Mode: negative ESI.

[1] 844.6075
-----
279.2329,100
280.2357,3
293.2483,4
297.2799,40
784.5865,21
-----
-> Head-group and chain ions give phosphatidylcholine: PC 18:2_19:0, C45H86NO8P, [M+HCOO]-. Double-bond positions are not determined. RT 19.4 min. Energy setting: 30.
Peak assignments: m/z 784.5865 C44H83NO8P-; m/z 297.2799 C19H37O2-; m/z 279.2329 C18H31O2-

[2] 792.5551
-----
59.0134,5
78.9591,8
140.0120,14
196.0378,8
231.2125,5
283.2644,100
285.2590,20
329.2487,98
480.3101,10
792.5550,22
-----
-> Fragments are those of a phosphatidylethanolamine. Mass fits PE 18:0_22:5, C45H80NO8P, as [M-H]-. RT 19.4 min. Energy setting: 30.
Peak assignments: m/z 792.5550 C45H79NO8P- precursor; m/z 480.3101 C23H47NO7P-; m/z 329.2487 C22H33O2-; m/z 285.2590 C21H33-; m/z 283.2644 C18H35O2-; m/z 231.2125 C17H27-; m/z 196.0378 C5H11NO5P-; m/z 140.0120 C2H7NO4P-; m/z 78.9591 O3P-; m/z 59.0134 C2H3O2-

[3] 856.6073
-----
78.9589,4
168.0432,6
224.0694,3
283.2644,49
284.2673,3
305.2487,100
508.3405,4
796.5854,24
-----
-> Lipid: PC 18:0_20:3 (C46H86NO8P, [M+HCOO]-). Double-bond positions are not determined. RT 19.4 min. Energy setting: 30.
Peak assignments: m/z 796.5854 C45H83NO8P-; m/z 305.2487 C20H33O2-; m/z 283.2644 C18H35O2-; m/z 168.0432 C4H11NO4P-; m/z 78.9589 O3P-

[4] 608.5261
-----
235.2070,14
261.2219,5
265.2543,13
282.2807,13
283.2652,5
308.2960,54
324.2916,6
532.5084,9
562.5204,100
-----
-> Ion formula C37H70NO5-; adduct and structure open. Likely class: Fatty Acyls. (p = 1.00). RT 19.4 min. Energy setting: 30.
Peak assignments: m/z 562.5204 C36H68NO3-; m/z 532.5084 C35H66NO2-; m/z 324.2916 C20H38NO2-; m/z 308.2960 C20H38NO-; m/z 283.2652 C18H35O2-; m/z 282.2807 C18H36NO-; m/z 265.2543 C18H33O-; m/z 261.2219 C18H29O-; m/z 235.2070 C16H27O-

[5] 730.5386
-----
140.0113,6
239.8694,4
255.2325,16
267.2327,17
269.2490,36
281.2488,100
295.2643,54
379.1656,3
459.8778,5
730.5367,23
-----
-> phosphatidylethanolamine; PE 35:1; C40H78NO8P; [M-H]-. RT 19.5 min. Energy setting: 30.
Peak assignments: m/z 730.5367 C40H77NO8P- precursor; m/z 295.2643 C19H35O2-; m/z 281.2488 C18H33O2-; m/z 269.2490 C17H33O2-; m/z 267.2327 C17H31O2-; m/z 255.2325 C16H31O2-; m/z 140.0113 C2H7NO4P-

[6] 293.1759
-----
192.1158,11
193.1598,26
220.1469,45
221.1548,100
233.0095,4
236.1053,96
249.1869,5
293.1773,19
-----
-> Ion formula C17H25O4-; adduct and structure open. Likely class: Prenol lipids. (p = 1.00). RT 19.5 min. Energy setting: 30.
Peak assignments: m/z 293.1773 C17H25O4- precursor; m/z 249.1869 C16H25O2-; m/z 236.1053 C13H16O4-•; m/z 221.1548 C14H21O2-; m/z 220.1469 C14H20O2-•; m/z 193.1598 C13H21O-; m/z 192.1158 C12H16O2-•

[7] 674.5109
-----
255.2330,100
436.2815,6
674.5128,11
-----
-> Ion C37H73NO7P-, likely [M-H]- of C37H74NO7P; structure open. Likely class: Glycerophospholipids. (p = 0.95). RT 19.5 min. Energy setting: 30.
Peak assignments: m/z 674.5128 C37H73NO7P- precursor; m/z 255.2330 C16H31O2-

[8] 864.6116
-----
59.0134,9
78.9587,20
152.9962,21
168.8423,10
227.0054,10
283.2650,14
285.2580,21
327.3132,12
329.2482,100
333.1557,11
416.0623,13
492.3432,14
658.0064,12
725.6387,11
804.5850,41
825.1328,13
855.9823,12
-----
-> Ion C49H87NO9P-, likely [M+HCOO]- of C48H86NO7P; structure open. Likely class: Glycerophospholipids. (p = 0.98). RT 19.5 min. Energy setting: 30.
Peak assignments: m/z 329.2482 C22H33O2-; m/z 285.2580 C21H33-; m/z 283.2650 C18H35O2-; m/z 152.9962 C3H6O5P-; m/z 78.9587 O3P-; m/z 59.0134 C2H3O2-

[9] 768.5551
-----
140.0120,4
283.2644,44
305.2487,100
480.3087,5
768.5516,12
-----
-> PE 18:0_20:3, C43H80NO8P, [M-H]-; phosphatidylethanolamine by its class-specific fragments. Chain lengths come from the fragments; sn-positions and double-bond positions are open. RT 19.5 min. Energy setting: 30.
Peak assignments: m/z 768.5516 C43H79NO8P- precursor; m/z 480.3087 C23H47NO7P-; m/z 305.2487 C20H33O2-; m/z 283.2644 C18H35O2-; m/z 140.0120 C2H7NO4P-

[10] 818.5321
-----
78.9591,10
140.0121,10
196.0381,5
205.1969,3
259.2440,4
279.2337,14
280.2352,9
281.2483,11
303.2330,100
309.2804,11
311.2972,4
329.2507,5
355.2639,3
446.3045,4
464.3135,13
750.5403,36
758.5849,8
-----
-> Lipid PE O-38:5 (C43H78NO7P, [M-H+HCOONa]-); chains and positions are not fixed. Another ion of the same compound would help confirm this. (p = 0.91). RT 19.5 min. Energy setting: 30.
Peak assignments: m/z 309.2804 C20H37O2-; m/z 303.2330 C20H31O2-; m/z 281.2483 C18H33O2-; m/z 279.2337 C18H31O2-; m/z 259.2440 C19H31-; m/z 78.9591 O3P-

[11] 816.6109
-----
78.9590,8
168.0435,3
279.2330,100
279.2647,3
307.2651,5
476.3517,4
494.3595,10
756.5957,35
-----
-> Ion C45H87NO9P-, likely [M+HCOO]- of C44H86NO7P; structure open. Likely class: Glycerophospholipids. (p = 0.97). RT 19.5 min. Energy setting: 30.
Peak assignments: m/z 307.2651 C20H35O2-; m/z 279.2330 C18H31O2-; m/z 78.9590 O3P-

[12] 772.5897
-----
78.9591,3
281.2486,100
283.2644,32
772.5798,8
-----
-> Ion formula C43H83NO8P-; adduct and structure open. Likely class: Glycerophospholipids. (p = 1.00). RT 19.6 min. Energy setting: 30.
Peak assignments: m/z 772.5798 C43H83NO8P- precursor; m/z 283.2644 C18H35O2-; m/z 281.2486 C18H33O2-

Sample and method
MS platform: Thermo Q Exactive Orbitrap
Run details: run type: pooled QC; method: negative mode; sample source: Heart; material: Heart; chromatography: Reversed phase; Imtakt Cadenza CD-C18 (150 x 2.1mm, 3um)
Dataset: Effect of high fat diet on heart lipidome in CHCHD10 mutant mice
